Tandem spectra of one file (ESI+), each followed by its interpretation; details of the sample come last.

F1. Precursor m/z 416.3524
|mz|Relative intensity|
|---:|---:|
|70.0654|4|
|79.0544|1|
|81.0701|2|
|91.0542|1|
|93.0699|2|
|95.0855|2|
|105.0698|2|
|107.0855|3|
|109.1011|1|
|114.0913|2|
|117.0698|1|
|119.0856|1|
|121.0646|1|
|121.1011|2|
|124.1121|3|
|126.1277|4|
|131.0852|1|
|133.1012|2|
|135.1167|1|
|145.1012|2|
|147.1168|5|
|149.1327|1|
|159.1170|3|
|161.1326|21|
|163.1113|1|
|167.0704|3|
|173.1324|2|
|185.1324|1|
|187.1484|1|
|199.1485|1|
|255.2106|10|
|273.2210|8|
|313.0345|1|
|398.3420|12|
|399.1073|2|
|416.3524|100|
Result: Neutral formula C27H45NO2 ([M+H]+); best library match Tomatidine, SMILES CC1CCC2(NC1)OC1CC3C4CCC5CC(O)CCC5(C)C4CCC3(C)C1C2C. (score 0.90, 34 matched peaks). RT 9.1 min.
Peak assignments: 416.3524 C27H46NO2+ precursor; 398.3420 C27H44NO+ (loss of H2O); 273.2210 C19H29O+; 255.2106 C19H27+; 199.1485 C15H19+; 187.1484 C14H19+; 185.1324 C14H17+; 173.1324 C13H17+; 163.1113 C11H15O+; 161.1326 C12H17+; 159.1170 C12H15+; 149.1327 C11H17+; 147.1168 C11H15+; 145.1012 C11H13+; 135.1167 C10H15+; 133.1012 C10H13+; 131.0852 C10H11+; 126.1277 C8H16N+; 124.1121 C8H14N+; 121.1011 C9H13+; 119.0856 C9H11+; 117.0698 C9H9+; 114.0913 C6H12NO+; 109.1011 C8H13+; 107.0855 C8H11+; 105.0698 C8H9+; 95.0855 C7H11+; 93.0699 C7H9+; 91.0542 C7H7+; 81.0701 C6H9+; 79.0544 C6H7+; 70.0654 C4H8N+

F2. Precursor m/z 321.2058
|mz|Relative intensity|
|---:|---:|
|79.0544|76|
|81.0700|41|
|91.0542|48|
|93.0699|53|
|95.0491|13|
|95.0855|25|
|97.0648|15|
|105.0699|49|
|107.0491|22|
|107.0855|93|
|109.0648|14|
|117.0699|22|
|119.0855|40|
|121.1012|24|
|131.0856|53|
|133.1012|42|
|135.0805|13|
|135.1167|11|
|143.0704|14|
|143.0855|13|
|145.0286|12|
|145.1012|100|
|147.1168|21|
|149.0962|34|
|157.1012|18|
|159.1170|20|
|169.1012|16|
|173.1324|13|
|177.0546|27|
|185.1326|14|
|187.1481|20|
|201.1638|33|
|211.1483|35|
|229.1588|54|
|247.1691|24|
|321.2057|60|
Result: Level 3: related to the [M+H]+ ion of a known compound, CC1=CC(=O)C(=O)C(C)CC(CO)C(C)CC2C=C(C)C2CC1, with +O -CH2 (+1.9793 Da). Likely C19H28O4, observed as [M+H]+. The scaffold is a hypothesis. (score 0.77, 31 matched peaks). RT 9.2 min.
Peak assignments: 321.2057 C19H29O4+ precursor; 229.1588 C16H21O+ (loss of C3H8O3); 201.1638 C15H21+; 187.1481 C14H19+; 185.1326 C14H17+; 173.1324 C13H17+; 169.1012 C13H13+; 159.1170 C12H15+; 157.1012 C12H13+; 149.0962 C10H13O+; 147.1168 C11H15+; 145.1012 C11H13+; 143.0855 C11H11+; 135.1167 C10H15+; 135.0805 C9H11O+; 133.1012 C10H13+; 131.0856 C10H11+; 121.1012 C9H13+; 119.0855 C9H11+; 117.0699 C9H9+; 109.0648 C7H9O+; 107.0855 C8H11+; 107.0491 C7H7O+; 105.0699 C8H9+; 97.0648 C6H9O+; 95.0855 C7H11+; 95.0491 C6H7O+; 93.0699 C7H9+; 91.0542 C7H7+; 81.0700 C6H9+; 79.0544 C6H7+

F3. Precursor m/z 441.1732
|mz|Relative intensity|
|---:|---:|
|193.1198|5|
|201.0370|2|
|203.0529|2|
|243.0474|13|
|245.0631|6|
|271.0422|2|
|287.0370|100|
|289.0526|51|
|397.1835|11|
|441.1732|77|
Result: Ion C19H30NaO10+, likely [M+Na]+ of C19H30O10; structure open. (p = 0.99). RT 9.2 min.
Peak assignments: 441.1732 C19H30NaO10+ precursor; 397.1835 C18H30NaO8+ (loss of CO2); 289.0526 C9H14NaO9+; 287.0370 C9H12NaO9+; 245.0631 C8H14NaO7+; 243.0474 C8H12NaO7+; 193.1198 C10H18NaO2+

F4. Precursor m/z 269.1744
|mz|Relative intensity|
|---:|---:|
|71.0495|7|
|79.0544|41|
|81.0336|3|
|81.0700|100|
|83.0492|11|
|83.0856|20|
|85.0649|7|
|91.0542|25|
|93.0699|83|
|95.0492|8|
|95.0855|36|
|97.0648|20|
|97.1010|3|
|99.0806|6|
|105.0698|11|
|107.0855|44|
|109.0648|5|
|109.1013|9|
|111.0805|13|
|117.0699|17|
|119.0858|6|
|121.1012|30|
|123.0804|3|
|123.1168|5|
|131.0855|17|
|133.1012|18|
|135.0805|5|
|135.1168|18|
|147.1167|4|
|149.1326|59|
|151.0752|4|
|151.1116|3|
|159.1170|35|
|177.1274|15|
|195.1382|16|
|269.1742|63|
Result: The ion is C15H25O4+. (p = 1.00). RT 9.2 min.
Peak assignments: 269.1742 C15H25O4+ precursor; 195.1382 C12H19O2+ (loss of C3H6O2); 177.1274 C12H17O+ (loss of C3H8O3); 159.1170 C12H15+; 149.1326 C11H17+; 147.1167 C11H15+; 135.1168 C10H15+; 135.0805 C9H11O+; 133.1012 C10H13+; 131.0855 C10H11+; 123.1168 C9H15+; 121.1012 C9H13+; 119.0858 C9H11+; 117.0699 C9H9+; 111.0805 C7H11O+; 109.1013 C8H13+; 109.0648 C7H9O+; 107.0855 C8H11+; 105.0698 C8H9+; 99.0806 C6H11O+; 97.0648 C6H9O+; 95.0855 C7H11+; 95.0492 C6H7O+; 93.0699 C7H9+; 91.0542 C7H7+; 85.0649 C5H9O+; 83.0856 C6H11+; 83.0492 C5H7O+; 81.0700 C6H9+; 79.0544 C6H7+; 71.0495 C4H7O+

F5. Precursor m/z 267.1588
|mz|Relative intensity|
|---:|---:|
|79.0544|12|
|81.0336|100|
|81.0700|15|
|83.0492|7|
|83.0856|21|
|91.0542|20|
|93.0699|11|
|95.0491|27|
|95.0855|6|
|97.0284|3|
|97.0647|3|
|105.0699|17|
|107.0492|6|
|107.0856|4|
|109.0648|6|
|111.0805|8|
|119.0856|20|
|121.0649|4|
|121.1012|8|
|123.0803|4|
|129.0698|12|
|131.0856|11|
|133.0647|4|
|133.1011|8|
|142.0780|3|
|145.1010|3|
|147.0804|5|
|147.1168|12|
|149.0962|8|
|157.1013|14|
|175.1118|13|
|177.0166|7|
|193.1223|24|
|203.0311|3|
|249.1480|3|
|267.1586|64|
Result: The ion is C15H23O4+. (p = 0.99). RT 9.2 min.
Peak assignments: 267.1586 C15H23O4+ precursor; 193.1223 C12H17O2+ (loss of C3H6O2); 175.1118 C12H15O+ (loss of C3H8O3); 157.1013 C12H13+; 149.0962 C10H13O+; 147.1168 C11H15+; 147.0804 C10H11O+; 133.1011 C10H13+; 133.0647 C9H9O+; 131.0856 C10H11+; 129.0698 C10H9+; 123.0803 C8H11O+; 121.1012 C9H13+; 119.0856 C9H11+; 111.0805 C7H11O+; 109.0648 C7H9O+; 107.0856 C8H11+; 107.0492 C7H7O+; 105.0699 C8H9+; 95.0855 C7H11+; 95.0491 C6H7O+; 93.0699 C7H9+; 91.0542 C7H7+; 83.0856 C6H11+; 83.0492 C5H7O+; 81.0700 C6H9+; 81.0336 C5H5O+; 79.0544 C6H7+

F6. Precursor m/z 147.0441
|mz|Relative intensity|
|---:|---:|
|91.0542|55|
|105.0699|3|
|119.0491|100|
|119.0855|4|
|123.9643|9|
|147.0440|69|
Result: The ion is C9H7O2+. May be an in-source fragment. (p = 1.00). RT 9.3 min.
Peak assignments: 147.0440 C9H7O2+ precursor; 119.0491 C8H7O+ (loss of CO); 91.0542 C7H7+ (loss of C2O2)

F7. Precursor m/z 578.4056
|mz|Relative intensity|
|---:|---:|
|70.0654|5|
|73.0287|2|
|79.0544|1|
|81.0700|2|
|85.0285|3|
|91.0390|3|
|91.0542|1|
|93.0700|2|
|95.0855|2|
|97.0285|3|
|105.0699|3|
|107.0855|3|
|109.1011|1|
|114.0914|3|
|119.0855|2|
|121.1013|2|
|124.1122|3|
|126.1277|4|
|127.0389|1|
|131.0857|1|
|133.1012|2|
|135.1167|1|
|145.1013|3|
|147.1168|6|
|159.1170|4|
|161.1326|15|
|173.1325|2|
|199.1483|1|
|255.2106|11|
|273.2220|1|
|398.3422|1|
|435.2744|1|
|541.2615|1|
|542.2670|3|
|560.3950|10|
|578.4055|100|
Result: The ion is C33H56NO7+. Class: Steroids and steroid derivatives. (p = 0.99). RT 9.3 min.
Peak assignments: 578.4055 C33H56NO7+ precursor; 560.3950 C33H54NO6+ (loss of H2O); 435.2744 C25H39O6+; 398.3422 C27H44NO+; 273.2220 C19H29O+; 255.2106 C19H27+; 199.1483 C15H19+; 173.1325 C13H17+; 161.1326 C12H17+; 159.1170 C12H15+; 147.1168 C11H15+; 145.1013 C11H13+; 135.1167 C10H15+; 133.1012 C10H13+; 131.0857 C10H11+; 127.0389 C6H7O3+; 126.1277 C8H16N+; 124.1122 C8H14N+; 121.1013 C9H13+; 119.0855 C9H11+; 114.0914 C6H12NO+; 109.1011 C8H13+; 107.0855 C8H11+; 105.0699 C8H9+; 97.0285 C5H5O2+; 95.0855 C7H11+; 93.0700 C7H9+; 91.0542 C7H7+; 91.0390 C3H7O3+; 85.0285 C4H5O2+; 81.0700 C6H9+; 79.0544 C6H7+; 73.0287 C3H5O2+; 70.0654 C4H8N+

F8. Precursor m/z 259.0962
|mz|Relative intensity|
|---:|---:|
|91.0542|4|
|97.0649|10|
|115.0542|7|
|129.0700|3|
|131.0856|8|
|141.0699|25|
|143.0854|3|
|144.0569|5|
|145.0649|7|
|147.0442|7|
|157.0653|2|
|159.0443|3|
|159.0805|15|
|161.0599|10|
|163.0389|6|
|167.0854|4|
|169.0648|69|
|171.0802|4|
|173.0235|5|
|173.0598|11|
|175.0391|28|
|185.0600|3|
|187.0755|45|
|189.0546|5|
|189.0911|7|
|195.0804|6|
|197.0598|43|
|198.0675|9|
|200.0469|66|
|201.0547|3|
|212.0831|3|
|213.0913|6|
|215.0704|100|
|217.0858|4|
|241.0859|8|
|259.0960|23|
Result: The ion is C15H15O4+. (p = 0.99). RT 9.3 min.
Peak assignments: 259.0960 C15H15O4+ precursor; 241.0859 C15H13O3+ (loss of H2O); 217.0858 C13H13O3+ (loss of C2H2O); 215.0704 C13H11O3+ (loss of C2H4O); 213.0913 C14H13O2+ (loss of CH2O2); 200.0469 C12H8O3+•; 197.0598 C13H9O2+ (loss of C2H6O2); 195.0804 C14H11O+ (loss of CH2O2 + H2O); 189.0911 C12H13O2+ (loss of C3H2O2); 189.0546 C11H9O3+ (loss of C4H6O); 187.0755 C12H11O2+ (loss of C3H4O2); 175.0391 C10H7O3+ (loss of C5H8O); 173.0598 C11H9O2+ (loss of C4H6O2); 169.0648 C12H9O+ (loss of C3H6O3); 167.0854 C13H11+ (loss of C2H4O4); 163.0389 C9H7O3+ (loss of C6H8O); 161.0599 C10H9O2+ (loss of C5H6O2); 159.0805 C11H11O+; 147.0442 C9H7O2+; 145.0649 C10H9O+; 141.0699 C11H9+; 131.0856 C10H11+; 115.0542 C9H7+; 97.0649 C6H9O+

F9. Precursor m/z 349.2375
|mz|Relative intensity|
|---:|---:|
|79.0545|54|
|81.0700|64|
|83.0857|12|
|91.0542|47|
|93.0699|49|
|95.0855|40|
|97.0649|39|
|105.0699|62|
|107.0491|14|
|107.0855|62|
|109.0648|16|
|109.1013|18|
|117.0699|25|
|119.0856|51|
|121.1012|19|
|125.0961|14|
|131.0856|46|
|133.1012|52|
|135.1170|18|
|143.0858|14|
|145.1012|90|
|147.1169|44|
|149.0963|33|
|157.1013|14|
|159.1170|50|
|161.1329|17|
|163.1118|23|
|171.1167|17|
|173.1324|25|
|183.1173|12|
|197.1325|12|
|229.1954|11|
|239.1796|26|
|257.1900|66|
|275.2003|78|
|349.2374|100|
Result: The ion is C21H33O4+. (p = 1.00). RT 9.4 min.
Peak assignments: 349.2374 C21H33O4+ precursor; 275.2003 C18H27O2+ (loss of C3H6O2); 257.1900 C18H25O+ (loss of C3H8O3); 239.1796 C18H23+; 229.1954 C17H25+; 183.1173 C14H15+; 173.1324 C13H17+; 171.1167 C13H15+; 163.1118 C11H15O+; 161.1329 C12H17+; 159.1170 C12H15+; 157.1013 C12H13+; 149.0963 C10H13O+; 147.1169 C11H15+; 145.1012 C11H13+; 143.0858 C11H11+; 135.1170 C10H15+; 133.1012 C10H13+; 131.0856 C10H11+; 125.0961 C8H13O+; 121.1012 C9H13+; 119.0856 C9H11+; 117.0699 C9H9+; 109.1013 C8H13+; 109.0648 C7H9O+; 107.0855 C8H11+; 107.0491 C7H7O+; 105.0699 C8H9+; 97.0649 C6H9O+; 95.0855 C7H11+; 93.0699 C7H9+; 91.0542 C7H7+; 83.0857 C6H11+; 81.0700 C6H9+; 79.0545 C6H7+

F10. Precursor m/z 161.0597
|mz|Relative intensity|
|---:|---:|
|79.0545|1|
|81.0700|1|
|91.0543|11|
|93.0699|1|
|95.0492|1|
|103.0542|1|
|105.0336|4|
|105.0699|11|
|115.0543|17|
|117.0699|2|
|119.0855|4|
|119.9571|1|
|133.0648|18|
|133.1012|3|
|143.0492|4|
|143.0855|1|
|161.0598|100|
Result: The ion is C10H9O2+. (p = 1.00). RT 9.4 min.
Peak assignments: 161.0598 C10H9O2+ precursor; 143.0492 C10H7O+ (loss of H2O); 133.0648 C9H9O+ (loss of CO); 117.0699 C9H9+ (loss of CO2); 115.0543 C9H7+ (loss of CH2O2); 105.0699 C8H9+ (loss of C2O2); 105.0336 C7H5O+ (loss of C3H4O); 91.0543 C7H7+ (loss of C3H2O2); 79.0545 C6H7+ (loss of C4H2O2)

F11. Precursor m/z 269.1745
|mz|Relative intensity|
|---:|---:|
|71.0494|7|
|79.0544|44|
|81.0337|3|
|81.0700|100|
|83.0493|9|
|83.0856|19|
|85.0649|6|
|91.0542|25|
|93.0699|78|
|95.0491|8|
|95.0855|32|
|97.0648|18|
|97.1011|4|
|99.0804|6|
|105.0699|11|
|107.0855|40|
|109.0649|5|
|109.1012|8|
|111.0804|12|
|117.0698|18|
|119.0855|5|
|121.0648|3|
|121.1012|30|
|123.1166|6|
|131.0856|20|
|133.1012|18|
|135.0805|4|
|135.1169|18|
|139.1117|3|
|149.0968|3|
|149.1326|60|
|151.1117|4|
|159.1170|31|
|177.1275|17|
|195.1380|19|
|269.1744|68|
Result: The ion is C15H25O4+. (p = 1.00). RT 9.4 min.
Peak assignments: 269.1744 C15H25O4+ precursor; 195.1380 C12H19O2+ (loss of C3H6O2); 177.1275 C12H17O+ (loss of C3H8O3); 159.1170 C12H15+; 151.1117 C10H15O+; 149.1326 C11H17+; 135.1169 C10H15+; 133.1012 C10H13+; 131.0856 C10H11+; 123.1166 C9H15+; 121.1012 C9H13+; 119.0855 C9H11+; 117.0698 C9H9+; 111.0804 C7H11O+; 109.1012 C8H13+; 109.0649 C7H9O+; 107.0855 C8H11+; 105.0699 C8H9+; 99.0804 C6H11O+; 97.0648 C6H9O+; 95.0855 C7H11+; 95.0491 C6H7O+; 93.0699 C7H9+; 91.0542 C7H7+; 85.0649 C5H9O+; 83.0856 C6H11+; 83.0493 C5H7O+; 81.0700 C6H9+; 79.0544 C6H7+; 71.0494 C4H7O+

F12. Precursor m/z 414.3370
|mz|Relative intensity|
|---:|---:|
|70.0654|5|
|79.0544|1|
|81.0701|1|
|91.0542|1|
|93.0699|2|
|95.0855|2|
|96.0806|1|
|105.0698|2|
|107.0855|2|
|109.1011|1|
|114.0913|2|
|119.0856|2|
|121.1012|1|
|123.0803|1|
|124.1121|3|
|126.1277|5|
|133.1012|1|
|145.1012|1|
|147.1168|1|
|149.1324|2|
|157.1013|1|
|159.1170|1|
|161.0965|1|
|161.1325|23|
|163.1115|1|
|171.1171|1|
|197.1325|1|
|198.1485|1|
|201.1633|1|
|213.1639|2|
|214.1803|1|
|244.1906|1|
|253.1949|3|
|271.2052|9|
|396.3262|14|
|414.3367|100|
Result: The ion is C27H44NO2+. (p = 1.00). RT 9.4 min.
Peak assignments: 414.3367 C27H44NO2+ precursor; 396.3262 C27H42NO+ (loss of H2O); 271.2052 C19H27O+; 253.1949 C19H25+; 213.1639 C16H21+; 161.1325 C12H17+; 161.0965 C11H13O+; 159.1170 C12H15+; 157.1013 C12H13+; 149.1324 C11H17+; 147.1168 C11H15+; 145.1012 C11H13+; 133.1012 C10H13+; 126.1277 C8H16N+; 124.1121 C8H14N+; 123.0803 C8H11O+; 121.1012 C9H13+; 119.0856 C9H11+; 114.0913 C6H12NO+; 109.1011 C8H13+; 107.0855 C8H11+; 105.0698 C8H9+; 95.0855 C7H11+; 93.0699 C7H9+; 81.0701 C6H9+; 70.0654 C4H8N+

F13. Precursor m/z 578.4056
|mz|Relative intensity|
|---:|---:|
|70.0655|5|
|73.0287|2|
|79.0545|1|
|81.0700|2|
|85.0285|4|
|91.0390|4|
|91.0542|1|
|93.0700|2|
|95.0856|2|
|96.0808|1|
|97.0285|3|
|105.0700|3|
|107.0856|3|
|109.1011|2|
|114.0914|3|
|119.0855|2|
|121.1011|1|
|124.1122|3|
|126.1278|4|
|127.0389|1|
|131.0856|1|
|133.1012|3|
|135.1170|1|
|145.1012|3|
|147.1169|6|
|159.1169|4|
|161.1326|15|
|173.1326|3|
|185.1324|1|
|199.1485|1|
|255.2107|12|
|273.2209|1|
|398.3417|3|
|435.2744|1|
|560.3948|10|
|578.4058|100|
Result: The ion is C33H56NO7+. Class: Steroids and steroid derivatives. (p = 1.00). RT 9.4 min.
Peak assignments: 578.4058 C33H56NO7+ precursor; 560.3948 C33H54NO6+ (loss of H2O); 435.2744 C25H39O6+; 398.3417 C27H44NO+; 273.2209 C19H29O+; 255.2107 C19H27+; 199.1485 C15H19+; 185.1324 C14H17+; 173.1326 C13H17+; 161.1326 C12H17+; 159.1169 C12H15+; 147.1169 C11H15+; 145.1012 C11H13+; 135.1170 C10H15+; 133.1012 C10H13+; 131.0856 C10H11+; 127.0389 C6H7O3+; 126.1278 C8H16N+; 124.1122 C8H14N+; 121.1011 C9H13+; 119.0855 C9H11+; 114.0914 C6H12NO+; 109.1011 C8H13+; 107.0856 C8H11+; 105.0700 C8H9+; 97.0285 C5H5O2+; 96.0808 C6H10N+; 95.0856 C7H11+; 93.0700 C7H9+; 91.0542 C7H7+; 91.0390 C3H7O3+; 85.0285 C4H5O2+; 81.0700 C6H9+; 79.0545 C6H7+; 73.0287 C3H5O2+; 70.0655 C4H8N+

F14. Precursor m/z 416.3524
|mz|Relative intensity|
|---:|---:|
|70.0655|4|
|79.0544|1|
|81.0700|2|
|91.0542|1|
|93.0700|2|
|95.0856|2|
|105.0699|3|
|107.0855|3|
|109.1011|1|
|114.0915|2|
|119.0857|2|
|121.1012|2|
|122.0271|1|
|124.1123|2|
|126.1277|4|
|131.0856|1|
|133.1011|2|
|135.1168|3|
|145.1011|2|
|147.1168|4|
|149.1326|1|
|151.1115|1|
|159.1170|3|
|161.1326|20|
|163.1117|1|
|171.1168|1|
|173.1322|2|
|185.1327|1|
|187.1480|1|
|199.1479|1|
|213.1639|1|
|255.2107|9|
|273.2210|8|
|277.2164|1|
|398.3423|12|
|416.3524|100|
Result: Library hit: Tomatidine; C27H45NO2; [M+H]+; CC1CCC2(NC1)OC1CC3C4CCC5CC(O)CCC5(C)C4CCC3(C)C1C2C. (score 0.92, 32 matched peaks). RT 9.5 min.
Peak assignments: 416.3524 C27H46NO2+ precursor; 398.3423 C27H44NO+ (loss of H2O); 273.2210 C19H29O+; 255.2107 C19H27+; 213.1639 C16H21+; 199.1479 C15H19+; 187.1480 C14H19+; 185.1327 C14H17+; 173.1322 C13H17+; 171.1168 C13H15+; 163.1117 C11H15O+; 161.1326 C12H17+; 159.1170 C12H15+; 151.1115 C10H15O+; 149.1326 C11H17+; 147.1168 C11H15+; 145.1011 C11H13+; 135.1168 C10H15+; 133.1011 C10H13+; 131.0856 C10H11+; 126.1277 C8H16N+; 124.1123 C8H14N+; 121.1012 C9H13+; 119.0857 C9H11+; 114.0915 C6H12NO+; 109.1011 C8H13+; 107.0855 C8H11+; 105.0699 C8H9+; 95.0856 C7H11+; 93.0700 C7H9+; 91.0542 C7H7+; 81.0700 C6H9+; 79.0544 C6H7+; 70.0655 C4H8N+

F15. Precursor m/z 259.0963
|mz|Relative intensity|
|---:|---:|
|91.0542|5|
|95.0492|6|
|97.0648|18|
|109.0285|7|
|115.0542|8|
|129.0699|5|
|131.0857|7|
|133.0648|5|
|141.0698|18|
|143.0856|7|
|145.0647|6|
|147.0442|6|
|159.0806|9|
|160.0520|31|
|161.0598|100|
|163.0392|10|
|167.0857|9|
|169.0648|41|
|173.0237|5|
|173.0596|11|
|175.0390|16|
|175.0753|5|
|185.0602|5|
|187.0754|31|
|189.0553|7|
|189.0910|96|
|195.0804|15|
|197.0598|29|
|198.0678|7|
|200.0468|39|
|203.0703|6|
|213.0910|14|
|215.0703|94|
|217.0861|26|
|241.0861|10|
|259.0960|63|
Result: The ion is C15H15O4+. (p = 0.99). RT 9.5 min.
Peak assignments: 259.0960 C15H15O4+ precursor; 241.0861 C15H13O3+ (loss of H2O); 217.0861 C13H13O3+ (loss of C2H2O); 215.0703 C13H11O3+ (loss of C2H4O); 213.0910 C14H13O2+ (loss of CH2O2); 203.0703 C12H11O3+ (loss of C3H4O); 200.0468 C12H8O3+•; 197.0598 C13H9O2+ (loss of C2H6O2); 195.0804 C14H11O+ (loss of CH2O2 + H2O); 189.0910 C12H13O2+ (loss of C3H2O2); 189.0553 C11H9O3+ (loss of C4H6O); 187.0754 C12H11O2+ (loss of C3H4O2); 185.0602 C12H9O2+ (loss of C3H6O2); 175.0753 C11H11O2+ (loss of C4H4O2); 175.0390 C10H7O3+ (loss of C5H8O); 173.0596 C11H9O2+ (loss of C4H6O2); 169.0648 C12H9O+ (loss of C3H6O3); 167.0857 C13H11+ (loss of C2H4O4); 163.0392 C9H7O3+ (loss of C6H8O); 161.0598 C10H9O2+ (loss of C5H6O2); 160.0520 C10H8O2+•; 159.0806 C11H11O+; 147.0442 C9H7O2+; 145.0647 C10H9O+; 143.0856 C11H11+; 141.0698 C11H9+; 133.0648 C9H9O+; 131.0857 C10H11+; 129.0699 C10H9+; 115.0542 C9H7+; 109.0285 C6H5O2+; 97.0648 C6H9O+; 95.0492 C6H7O+; 91.0542 C7H7+

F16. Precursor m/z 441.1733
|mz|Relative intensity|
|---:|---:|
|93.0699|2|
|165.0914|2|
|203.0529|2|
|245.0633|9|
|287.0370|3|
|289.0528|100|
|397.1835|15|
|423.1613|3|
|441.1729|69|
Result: Ion C19H30NaO10+, likely [M+Na]+ of C19H30O10; structure open. (p = 0.97). RT 9.5 min.
Peak assignments: 441.1729 C19H30NaO10+ precursor; 397.1835 C18H30NaO8+ (loss of CO2); 289.0528 C9H14NaO9+; 245.0633 C8H14NaO7+
Ranked candidates for C19H30O10 [M+Na]+: CC(C)C1=CC(OC2OC(COC(=O)CC(=O)O)C(O)C(O)C2O)C(C)(O)CC1, p=0.13; C=CC(C)(CCC=C(C)CO)OC1OC(COC(=O)CC(=O)O)C(O)C(O)C1O (in silico), p=0.03; something else, p=0.84

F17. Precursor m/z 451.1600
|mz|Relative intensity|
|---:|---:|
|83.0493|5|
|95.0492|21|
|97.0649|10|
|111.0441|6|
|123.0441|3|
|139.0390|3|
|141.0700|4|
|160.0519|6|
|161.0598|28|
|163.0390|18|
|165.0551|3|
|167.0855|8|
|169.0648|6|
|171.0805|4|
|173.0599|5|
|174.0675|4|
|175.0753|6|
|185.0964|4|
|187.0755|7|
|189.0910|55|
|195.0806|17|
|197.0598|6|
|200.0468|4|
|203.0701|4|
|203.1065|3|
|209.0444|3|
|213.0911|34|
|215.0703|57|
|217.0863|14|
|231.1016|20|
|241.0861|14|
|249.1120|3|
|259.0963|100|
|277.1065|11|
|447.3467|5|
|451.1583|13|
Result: The ion is C22H27O10+. (p = 0.99). RT 9.5 min.
Peak assignments: 451.1583 C22H27O10+ precursor; 277.1065 C15H17O5+; 259.0963 C15H15O4+; 241.0861 C15H13O3+; 231.1016 C14H15O3+; 217.0863 C13H13O3+; 215.0703 C13H11O3+; 213.0911 C14H13O2+; 203.0701 C12H11O3+; 197.0598 C13H9O2+; 195.0806 C14H11O+; 189.0910 C12H13O2+; 187.0755 C12H11O2+; 175.0753 C11H11O2+; 173.0599 C11H9O2+; 169.0648 C12H9O+; 167.0855 C13H11+; 163.0390 C9H7O3+; 161.0598 C10H9O2+; 111.0441 C6H7O2+; 97.0649 C6H9O+; 95.0492 C6H7O+; 83.0493 C5H7O+

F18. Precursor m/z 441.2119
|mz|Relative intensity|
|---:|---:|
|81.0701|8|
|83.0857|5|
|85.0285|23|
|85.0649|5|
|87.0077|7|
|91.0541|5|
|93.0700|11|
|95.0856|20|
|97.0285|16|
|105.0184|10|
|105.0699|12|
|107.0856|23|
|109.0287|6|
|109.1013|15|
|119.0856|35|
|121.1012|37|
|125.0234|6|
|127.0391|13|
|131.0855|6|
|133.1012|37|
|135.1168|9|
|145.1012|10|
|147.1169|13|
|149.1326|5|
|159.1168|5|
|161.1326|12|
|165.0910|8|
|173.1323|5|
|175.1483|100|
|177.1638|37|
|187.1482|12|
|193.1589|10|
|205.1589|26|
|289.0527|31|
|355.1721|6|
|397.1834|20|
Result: The ion is C22H33O9+. (p = 0.97). RT 9.5 min.
Peak assignments: 205.1589 C14H21O+; 193.1589 C13H21O+; 187.1482 C14H19+; 177.1638 C13H21+; 175.1483 C13H19+; 173.1323 C13H17+; 165.0910 C10H13O2+; 161.1326 C12H17+; 159.1168 C12H15+; 149.1326 C11H17+; 147.1169 C11H15+; 145.1012 C11H13+; 135.1168 C10H15+; 133.1012 C10H13+; 131.0855 C10H11+; 127.0391 C6H7O3+; 125.0234 C6H5O3+; 121.1012 C9H13+; 119.0856 C9H11+; 109.1013 C8H13+; 109.0287 C6H5O2+; 107.0856 C8H11+; 105.0699 C8H9+; 105.0184 C3H5O4+; 97.0285 C5H5O2+; 95.0856 C7H11+; 93.0700 C7H9+; 91.0541 C7H7+; 87.0077 C3H3O3+; 85.0649 C5H9O+; 85.0285 C4H5O2+; 83.0857 C6H11+; 81.0701 C6H9+

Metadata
Sample origin: Solanum lycopersicum
Acquired on: Q Exactive
Preparation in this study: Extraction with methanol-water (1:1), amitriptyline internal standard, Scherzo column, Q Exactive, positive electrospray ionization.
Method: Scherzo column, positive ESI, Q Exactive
Material: Leaves
Extract: methanol-water (1:1)
Project: Tomato Endophyte Positive Mode
MassIVE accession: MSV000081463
